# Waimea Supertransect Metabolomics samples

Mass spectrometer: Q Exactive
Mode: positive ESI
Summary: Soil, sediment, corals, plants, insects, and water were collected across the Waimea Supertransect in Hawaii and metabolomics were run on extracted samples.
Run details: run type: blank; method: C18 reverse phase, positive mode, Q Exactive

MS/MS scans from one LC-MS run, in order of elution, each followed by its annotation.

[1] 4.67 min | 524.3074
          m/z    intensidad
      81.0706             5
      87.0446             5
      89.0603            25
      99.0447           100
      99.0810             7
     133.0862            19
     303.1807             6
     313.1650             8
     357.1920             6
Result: Fragment formulas: 99.0447 C5H7O2+, 89.0603 C4H9O2+. C24H46NO11+; most likely C24H42O11 as [M+NH4]+. No structure assigned. Class: Organooxygen compounds.

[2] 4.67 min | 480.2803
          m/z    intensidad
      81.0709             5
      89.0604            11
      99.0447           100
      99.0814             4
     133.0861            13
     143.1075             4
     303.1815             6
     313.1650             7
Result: C22H42NO10+; most likely C22H38O10 as [M+NH4]+. No structure assigned.

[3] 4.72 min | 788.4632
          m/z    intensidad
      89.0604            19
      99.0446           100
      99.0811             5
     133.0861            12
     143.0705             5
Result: Main product ions: 133.0861 C6H13O3+, 99.0446 C5H7O2+, 89.0604 C4H9O2+. C36H70NO17+; most likely C36H66O17 as [M+NH4]+. No structure assigned.

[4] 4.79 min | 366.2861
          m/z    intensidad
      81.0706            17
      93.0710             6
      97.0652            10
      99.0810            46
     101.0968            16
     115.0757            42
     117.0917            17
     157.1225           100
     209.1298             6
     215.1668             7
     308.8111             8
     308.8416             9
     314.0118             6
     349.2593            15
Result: C18H40NO6+; most likely C18H36O6 as [M+NH4]+. No structure assigned.
Structure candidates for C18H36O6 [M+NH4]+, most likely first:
- C=CCOCC(C)OCC(C)OCC(C)OCC(C)OCC(C)O: 17%
- CC1COC(C)COC(C)COC(C)COC(C)COC(C)CO1: 11%
- 1,5,9,13,17,21-hexaoxacyclotetracosane, C1COCCCOCCCOCCCOCCCOCCCOC1: 7%
- C=CCOC(C)COC(C)COC(C)COC(C)COC(C)CO: 4%
- something else: 61%

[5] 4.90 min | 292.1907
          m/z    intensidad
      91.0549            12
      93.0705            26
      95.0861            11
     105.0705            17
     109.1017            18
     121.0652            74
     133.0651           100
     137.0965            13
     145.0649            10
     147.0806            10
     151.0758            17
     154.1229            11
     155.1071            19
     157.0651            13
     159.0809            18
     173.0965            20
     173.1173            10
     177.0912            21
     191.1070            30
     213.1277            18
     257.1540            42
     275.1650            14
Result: The ion is C17H26NO3+.

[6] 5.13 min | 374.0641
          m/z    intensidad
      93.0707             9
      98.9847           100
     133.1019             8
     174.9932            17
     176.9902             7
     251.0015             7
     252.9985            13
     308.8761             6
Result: Formula C14H16NO9P ([M+H]+), rings plus double bonds: 8. No structure assigned.

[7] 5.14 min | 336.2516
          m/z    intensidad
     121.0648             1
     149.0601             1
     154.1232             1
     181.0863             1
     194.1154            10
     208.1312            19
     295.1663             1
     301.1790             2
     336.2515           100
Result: Unassigned.

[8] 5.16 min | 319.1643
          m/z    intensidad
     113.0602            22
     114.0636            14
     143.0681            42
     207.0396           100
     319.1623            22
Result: No annotation.

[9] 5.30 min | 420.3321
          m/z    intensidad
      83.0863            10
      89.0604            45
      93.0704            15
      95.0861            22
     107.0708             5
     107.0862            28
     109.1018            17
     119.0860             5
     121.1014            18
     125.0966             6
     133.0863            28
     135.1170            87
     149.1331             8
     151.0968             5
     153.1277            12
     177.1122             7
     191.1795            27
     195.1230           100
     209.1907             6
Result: Fragment formulas: 195.1230 C8H19O5+, 135.1170 C10H15+, 107.0862 C8H11+. C22H46NO6+; most likely C22H42O6 as [M+NH4]+. No structure assigned.

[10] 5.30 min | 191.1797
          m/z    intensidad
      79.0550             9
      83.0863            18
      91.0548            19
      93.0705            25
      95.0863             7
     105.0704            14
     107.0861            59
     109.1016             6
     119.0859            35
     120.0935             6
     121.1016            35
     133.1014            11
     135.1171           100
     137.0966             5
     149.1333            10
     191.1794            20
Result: The ion is C14H23+. May be an in-source fragment. Co-elutes with 9, which gives this ion as a fragment: possibly formed in the source.

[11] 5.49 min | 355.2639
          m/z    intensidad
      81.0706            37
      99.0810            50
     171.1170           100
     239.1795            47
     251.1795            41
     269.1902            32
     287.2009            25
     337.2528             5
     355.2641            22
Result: Fragment formulas: 239.1795 C18H23+, 171.1170 C13H15+, 99.0810 C6H11O+. The ion is C24H35O2+.

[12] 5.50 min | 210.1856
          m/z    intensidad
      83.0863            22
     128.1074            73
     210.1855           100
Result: Assigned ions: 128.1074 C7H14NO+, 83.0863 C6H11+. C13H24NO+; most likely C13H23NO as [M+H]+. No structure assigned.
Structure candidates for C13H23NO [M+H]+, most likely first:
- N,N-dicyclohexylformamide, O=CN(C1CCCCC1)C1CCCCC1: 40%
- N-cyclohexylcyclohexanecarboxamide, O=C(NC1CCCCC1)C1CCCCC1: 7%
- something else: 53%
